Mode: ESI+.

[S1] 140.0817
98.0712:100.0%[C4H8N3+ loss of C2H2O] 140.0816:65.0%[C6H10N3O+ (precursor)] 122.0712:60.8%[C6H8N3+ loss of H2O] 99.0552:28.6%[C4H7N2O+ loss of C2H3N] 116.9719:15.8% 95.0603:10.0%[C5H7N2+ loss of CH3NO] 58.0291:8.3%[C2H4NO+ loss of C4H6N2] 99.0919:7.0% 97.0632:3.3%
ID: Ion formula C6H10N3O+; adduct and structure open. Class: Organonitrogen compounds. Estimated probability 1.00. RT 10.0 min.

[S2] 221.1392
221.1398:100.0%[C11H17N4O+ (precursor)] 162.1023:80.2%[C9H12N3+ loss of C2H5NO] 80.9480:79.8% 84.0809:57.1%[C5H10N+] 179.1290:30.2%[C9H15N4+ loss of C2H2O] 180.1126:28.3%[C9H14N3O+ loss of C2H3N] 204.1133:26.6%[C11H14N3O+ loss of NH3] 121.0759:26.5%[C7H9N2+] 161.1075:26.3%[C10H13N2+ loss of CH4N2O] 198.9772:26.0%
ID: Ion formula C11H17N4O+; adduct and structure open. Another ion of the same compound would help confirm this. Estimated probability 0.91. RT 11.8 min.

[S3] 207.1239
207.1242:100.0%[C10H15N4O+ (precursor)] 165.1134:91.1%[C8H13N4+ loss of C2H2O] 166.0970:67.2%[C8H12N3O+ loss of C2H3N] 148.0867:66.2%[C8H10N3+ loss of C2H5NO] 190.0972:55.3%[C10H12N3O+ loss of NH3] 124.0870:46.8%[C6H10N3+ loss of C4H5NO] 149.0709:30.2%[C8H9N2O+ loss of C2H6N2] 115.9642:25.4% 83.0605:24.1%[C4H7N2+] 167.0803:22.4%
ID: Ion formula C10H15N4O+; adduct and structure open. Estimated probability 0.99. RT 11.7 min.

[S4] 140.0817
98.0712:100.0%[C4H8N3+ loss of C2H2O] 140.0816:74.1%[C6H10N3O+ (precursor)] 122.0712:62.5%[C6H8N3+ loss of H2O] 99.0552:24.9%[C4H7N2O+ loss of C2H3N] 116.9719:13.8% 58.0292:10.3%[C2H4NO+ loss of C4H6N2] 99.0915:9.7% 95.0606:5.7%[C5H7N2+ loss of CH3NO] 57.0452:4.3%[C2H5N2+ loss of C4H5NO] 71.0607:4.1%[C3H7N2+ loss of C3H3NO]
ID: Ion formula C6H10N3O+; adduct and structure open. Estimated probability 0.99. RT 10.5 min.

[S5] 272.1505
272.1502:100.0%[C14H18N5O+ (precursor)] 230.1406:56.8%[C12H16N5+ loss of C2H2O] 231.1241:11.7%[C12H15N4O+ loss of C2H3N] 148.0874:11.0%[C8H10N3+] 149.0709:6.1%[C8H9N2O+] 184.8881:5.1% 150.1027:4.7%[C8H12N3+] 148.1712:3.5% 189.1137:3.5%[C10H13N4+ loss of C4H5NO] 124.0871:3.5%[C6H10N3+]
ID: Ion formula C14H18N5O+; adduct and structure open. Another ion of the same compound would help confirm this. Estimated probability 0.97. RT 11.8 min.

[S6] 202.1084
161.0821:100.0%[C8H9N4+ loss of C2H3N] 202.1087:20.0%[C10H12N5+ (precursor)] 120.0555:15.8%[C6H6N3+ loss of C4H6N2] 179.0929:10.6% 134.0711:3.7%
ID: Ion formula C10H12N5+; adduct and structure open. Estimated probability 1.00. RT 10.1 min.

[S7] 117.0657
56.0500:100.0%[C3H6N+ loss of CH3NO2] 85.0397:83.2%[C3H5N2O+ loss of CH4O] 117.0659:54.9%[C4H9N2O2+ (precursor)] 70.0655:38.1% 72.0809:37.1% 76.0396:35.5%[C2H6NO2+ loss of C2H3N] 75.0556:17.0%[C2H7N2O+ loss of C2H2O] 58.0656:7.7%[C3H8N+ loss of CHNO2] 60.0449:7.4%[C2H6NO+ loss of C2H3NO] 72.0561:6.5%
ID: Ion formula C4H9N2O2+; adduct and structure open. Estimated probability 1.00. RT 11.7 min.

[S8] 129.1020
87.0917:100.0%[C4H11N2+ loss of C2H2O] 111.0916:72.8%[C6H11N2+ loss of H2O] 70.0654:64.1%[C4H8N+ loss of C2H5NO] 56.0499:33.3%[C3H6N+ loss of C3H7NO] 84.0808:31.5%[C5H10N+ loss of CH3NO] 84.0444:30.9%[C4H6NO+ loss of C2H7N] 112.0757:24.3%[C6H10NO+ loss of NH3] 59.0607:21.5%[C2H7N2+ loss of C4H6O] 88.0757:18.5%[C4H10NO+ loss of C2H3N] 129.1024:16.8%[C6H13N2O+ (precursor)]
ID: Ion C6H13N2O+, likely [M+H]+ of C6H12N2O; structure open. Estimated probability 0.89. RT 11.4 min.

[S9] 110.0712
110.0713:100.0%[C5H8N3+ (precursor)] 69.0450:7.4%[C3H5N2+ loss of C2H3N] 93.0447:3.8%[C5H5N2+ loss of NH3] 70.0654:3.1%[C4H8N+ loss of CN2] 87.0041:2.7% 83.0605:1.8%[C4H7N2+ loss of HCN] 68.0498:1.0%[C4H6N+ loss of CH2N2] 70.0290:0.7%
ID: Ion formula C5H8N3+; adduct and structure open. Estimated probability 1.00. RT 11.8 min.

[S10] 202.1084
161.0822:100.0%[C8H9N4+ loss of C2H3N] 202.1084:20.5%[C10H12N5+ (precursor)] 120.0556:12.3%[C6H6N3+ loss of C4H6N2] 179.0930:11.9% 134.0709:3.1% 132.9696:3.0%
ID: Ion formula C10H12N5+; adduct and structure open. Estimated probability 1.00. RT 10.6 min.

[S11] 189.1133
148.0868:100.0%[C8H10N3+ loss of C2H3N] 107.0604:89.6%[C6H7N2+ loss of C4H6N2] 189.1138:46.9%[C10H13N4+ (precursor)] 67.0293:9.4%[C3H3N2+] 66.0341:9.2%[C4H4N+] 147.0673:7.1%[C7H7N4+ loss of C3H6] 147.0789:6.8% 106.0524:6.7% 106.9046:6.2% 123.9638:5.9%
ID: Ion formula C10H13N4+; adduct and structure open. Estimated probability 0.99. RT 10.5 min.

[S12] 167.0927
124.0868:100.0%[C6H10N3+ loss of HNCO] 125.0821:99.7%[C5H9N4+ loss of C2H2O] 123.0746:16.0% 167.0903:13.9% 122.0711:11.0%[C6H8N3+ loss of CH3NO] 83.0604:8.4%[C4H7N2+ loss of C3H4N2O] 120.0804:7.9% 59.0608:3.9% 109.0757:3.5% 149.0817:3.5%
ID: Ion formula C7H11N4O+; adduct and structure open. Estimated probability 0.97. RT 10.4 min.

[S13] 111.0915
111.0916:100.0%[C6H11N2+ (precursor)] 70.0654:26.0%[C4H8N+ loss of C2H3N] 69.0449:8.6%[C3H5N2+ loss of C3H6] 68.0498:6.2%[C4H6N+ loss of C2H5N] 88.0042:5.1% 97.0095:4.6% 71.0607:3.9%[C3H7N2+ loss of C3H4] 93.0447:3.5% 83.0603:3.2%[C4H7N2+ loss of C2H4] 95.0602:1.8%[C5H7N2+ loss of CH4]
ID: Ion formula C6H11N2+; adduct and structure open. Estimated probability 1.00. RT 10.0 min.

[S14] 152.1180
152.1180:100.0%[C8H14N3+ (precursor)] 110.0713:48.5%[C5H8N3+ loss of C3H6] 111.0789:33.5% 88.0042:29.9% 97.0095:29.0% 111.0915:25.8%[C6H11N2+ loss of C2H3N] 112.0868:22.5%[C5H10N3+ loss of C3H4] 69.0449:21.5%[C3H5N2+ loss of C5H9N] 122.0713:12.6%[C6H8N3+ loss of C2H6] 111.0550:11.5%
ID: Ion formula C8H14N3+; adduct and structure open. Estimated probability 0.99. RT 11.0 min.

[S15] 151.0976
109.0760:100.0%[C6H9N2+ loss of CH2N2] 110.0714:80.6%[C5H8N3+ loss of C2H3N] 107.0605:61.7%[C6H7N2+ loss of CH4N2] 151.0975:48.7%[C7H11N4+ (precursor)] 97.0095:43.0% 111.0790:25.7% 83.0606:22.3%[C4H7N2+ loss of C3H4N2] 110.0601:22.0% 124.0869:21.5%[C6H10N3+ loss of HCN] 68.0500:21.2%[C4H6N+ loss of C3H5N3]
ID: Ion formula C7H11N4+; adduct and structure open. Estimated probability 0.99. RT 11.1 min.

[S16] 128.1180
111.0916:100.0%[C6H11N2+ loss of NH3] 70.0654:39.2%[C4H8N+ loss of C2H6N2] 87.0916:37.2%[C4H11N2+ loss of C2H3N] 59.0608:13.3%[C2H7N2+ loss of C4H7N] 84.0809:12.3%[C5H10N+ loss of CH4N2] 88.0758:11.7% 128.1182:11.2%[C6H14N3+ (precursor)] 85.0761:11.2%[C4H9N2+ loss of C2H5N] 86.0602:9.6% 86.0965:7.4%[C5H12N+ loss of CH2N2]
ID: Ion formula C6H14N3+; adduct and structure open. Estimated probability 1.00. RT 10.4 min.

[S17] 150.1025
150.1024:100.0%[C8H12N3+ (precursor)] 109.0760:22.4%[C6H9N2+ loss of C2H3N] 133.0760:21.9%[C8H9N2+ loss of NH3] 110.0839:14.8% 134.0711:12.8%[C7H8N3+ loss of CH4] 69.0450:8.6%[C3H5N2+ loss of C5H7N] 110.0598:8.2% 110.0712:6.4%[C5H8N3+ loss of C3H4] 123.0916:6.0%[C7H11N2+ loss of HCN] 91.0542:5.9%[C7H7+ loss of CH5N3]
ID: Ion formula C8H12N3+; adduct and structure open. Estimated probability 1.00. RT 11.8 min.

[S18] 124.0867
124.0868:100.0%[C6H10N3+ (precursor)] 81.0448:27.7%[C4H5N2+ loss of C2H5N] 83.0604:14.1%[C4H7N2+ loss of C2H3N] 82.0526:8.9% 54.0343:4.6%[C3H4N+ loss of C3H6N2] 56.0499:1.6%[C3H6N+ loss of C3H4N2] 68.0498:1.5%[C4H6N+ loss of C2H4N2] 107.0603:1.4%[C6H7N2+ loss of NH3] 95.0603:1.2%[C5H7N2+ loss of CH3N] 96.0682:1.1%
ID: Ion formula C6H10N3+; adduct and structure open. Estimated probability 1.00. RT 10.5 min.

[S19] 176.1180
176.1181:100.0%[C10H14N3+ (precursor)] 134.0711:6.9%[C7H8N3+ loss of C3H6] 135.0915:6.9%[C8H11N2+ loss of C2H3N] 136.0868:5.2%[C7H10N3+ loss of C3H4] 148.0870:4.8%[C8H10N3+ loss of C2H4] 159.0916:4.8%[C10H11N2+ loss of NH3] 158.0710:4.5% 159.0653:3.6% 136.0482:3.1% 135.0787:2.9%[C7H9N3+•]
ID: Ion formula C10H14N3+; adduct and structure open. Estimated probability 0.99. RT 11.7 min.

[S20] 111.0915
111.0916:100.0%[C6H11N2+ (precursor)] 70.0654:18.6%[C4H8N+ loss of C2H3N] 69.0449:5.5%[C3H5N2+ loss of C3H6] 68.0498:5.0%[C4H6N+ loss of C2H5N] 88.0043:4.5% 71.0605:2.5%[C3H7N2+ loss of C3H4] 83.0605:2.4%[C4H7N2+ loss of C2H4] 95.0603:2.2%[C5H7N2+ loss of CH4] 97.0094:2.2% 56.0499:1.1%[C3H6N+ loss of C3H5N]
ID: Ion formula C6H11N2+; adduct and structure open. Estimated probability 1.00. RT 10.5 min.

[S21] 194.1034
114.0660:100.0%[C4H8N3O+ loss of C4H4N2] 166.1086:79.2%[C7H12N5+ loss of CO] 81.0449:35.5%[C4H5N2+] 194.1039:26.9%[C8H12N5O+ (precursor)] 153.0663:9.4% 135.0446:8.0% 106.8717:5.6% 90.9149:5.5% 123.0655:5.2% 161.2010:4.9%
ID: Ion formula C8H12N5O+; adduct and structure open. Estimated probability 0.96. RT 10.1 min.

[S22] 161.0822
120.0555:100.0%[C6H6N3+ loss of C2H3N] 80.0370:56.0%[C4H4N2+•] 121.0635:50.7%[C6H7N3+•] 79.0293:45.2%[C4H3N2+ loss of C4H6N2] 161.0823:42.5%[C8H9N4+ (precursor)] 93.0447:23.3%[C5H5N2+ loss of C3H4N2] 105.0336:11.7% 138.0664:10.8% 68.0499:10.3%[C4H6N+ loss of C4H3N3] 76.0218:4.2%
ID: Ion formula C8H9N4+; adduct and structure open. Estimated probability 1.00. RT 10.8 min.

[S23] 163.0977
122.0712:100.0%[C6H8N3+ loss of C2H3N] 163.0976:63.8%[C8H11N4+ (precursor)] 54.0343:45.1%[C3H4N+] 136.0869:31.2%[C7H10N3+ loss of HCN] 81.0448:31.0%[C4H5N2+ loss of C4H6N2] 140.0818:26.1% 82.0527:23.2% 80.0369:23.2%[C4H4N2+•] 123.0791:19.3%[C6H9N3+•] 105.0335:14.1%
ID: Ion formula C8H11N4+; adduct and structure open. Estimated probability 1.00. RT 10.5 min.

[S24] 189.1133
107.0604:100.0%[C6H7N2+ loss of C4H6N2] 148.0869:99.2%[C8H10N3+ loss of C2H3N] 189.1142:75.8%[C10H13N4+ (precursor)] 123.9644:8.4% 147.0788:7.1% 144.8400:7.1% 147.0669:6.9%[C7H7N4+ loss of C3H6] 176.1849:6.8% 66.0341:6.4%[C4H4N+] 120.8407:5.9%
ID: Ion formula C10H13N4+; adduct and structure open. Estimated probability 0.99. RT 10.0 min.

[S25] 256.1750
89.0597:100.0%[C4H9O2+ (*CCOCCO)] 133.0858:66.1%[C6H13O3+ (*CCOCCOCCO)] 239.1487:46.1%[C10H23O6+ loss of NH3] 215.1297:7.1% 177.1124:6.6%[C8H17O4+ (*CCOCCOCCOCCO)] 198.1025:5.1% 214.1111:4.7% 223.1199:4.4% 128.1358:3.7%
ID: Best structure, with high confidence: pentaethylene glycol, OCCOCCOCCOCCOCCO (C10H22O6, [M+NH4]+). Class: Organooxygen compounds. Estimated probability 0.90. RT 11.8 min.
Candidates for C10H22O6 [M+NH4]+, with the chance of each: pentaethylene glycol, OCCOCCOCCOCCOCCO, p=90% | not listed, p=10%

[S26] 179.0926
105.0335:100.0% 137.0821:96.4%[C6H9N4+ loss of C2H2O] 95.0604:21.8%[C5H7N2+ loss of C3H4N2O] 179.0934:6.7%[C8H11N4O+ (precursor)] 136.0878:5.3%[C7H10N3+ loss of HNCO] 162.1028:4.5% 161.0816:4.4%[C8H9N4+ loss of H2O] 68.0498:4.2%[C4H6N+] 110.0718:3.9% 169.8683:3.2%
ID: Ion formula probably C8H11N4O+. Estimated probability 0.82. RT 11.1 min.

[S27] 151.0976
109.0759:100.0%[C6H9N2+ loss of CH2N2] 151.0978:85.0%[C7H11N4+ (precursor)] 110.0714:66.3%[C5H8N3+ loss of C2H3N] 97.0097:55.6% 107.0603:43.0%[C6H7N2+ loss of CH4N2] 91.0541:40.3% 111.0790:23.7% 88.0039:22.2% 133.0755:15.8% 68.0327:14.3%
ID: Ion formula C7H11N4+; adduct and structure open. Estimated probability 0.99. RT 10.5 min.

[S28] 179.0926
105.0335:100.0% 137.0822:60.9%[C6H9N4+ loss of C2H2O] 179.0927:14.8%[C8H11N4O+ (precursor)] 95.0603:12.7%[C5H7N2+ loss of C3H4N2O] 137.1075:5.3% 136.0872:4.9%[C7H10N3+ loss of HNCO] 96.0556:3.6% 161.0825:3.5%
ID: Ion formula probably C8H11N4O+. Estimated probability 0.82. RT 11.6 min.

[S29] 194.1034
114.0662:100.0%[C4H8N3O+ loss of C4H4N2] 166.1090:77.7%[C7H12N5+ loss of CO] 81.0449:43.1%[C4H5N2+] 194.1033:26.6%[C8H12N5O+ (precursor)] 153.0655:8.6% 123.0666:6.2%[C5H7N4+ loss of C3H5NO] 152.1171:6.1% 165.0912:4.9% 125.0817:4.6%[C5H9N4+ loss of C3H3NO] 62.0469:3.9%
ID: Ion formula C8H12N5O+; adduct and structure open. Estimated probability 0.96. RT 10.6 min.

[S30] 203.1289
203.1295:100.0%[C11H15N4+ (precursor)] 162.1029:25.1%[C9H12N3+ loss of C2H3N] 186.1029:24.0%[C11H12N3+ loss of NH3] 161.0821:20.7%[C8H9N4+ loss of C3H6] 162.9070:6.4% 161.1075:6.4%[C10H13N2+ loss of CH2N2] 163.0867:6.0% 187.0991:5.6% 121.0758:5.4%[C7H9N2+ loss of C4H6N2]
ID: Ion formula C11H15N4+; adduct and structure open. Estimated probability 0.97. RT 11.7 min.

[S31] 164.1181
122.0712:100.0%[C6H8N3+ loss of C3H6] 164.1181:18.0%[C9H14N3+ (precursor)] 54.0343:13.1%[C3H4N+] 81.0447:10.4%[C4H5N2+ loss of C5H9N] 136.0870:9.0%[C7H10N3+ loss of C2H4] 124.0870:8.6%[C6H10N3+ loss of C3H4] 95.0605:7.1%[C5H7N2+ loss of C4H7N] 140.0818:6.5% 83.0603:6.1%[C4H7N2+ loss of C5H7N] 82.0524:5.5%
ID: Ion formula C9H14N3+; adduct and structure open. Estimated probability 0.93. RT 10.7 min.

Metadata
Species: Homo sapiens
Instrument: Q Exactive
Run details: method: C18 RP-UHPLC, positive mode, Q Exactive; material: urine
Dataset: IIN - Seed Urine Data
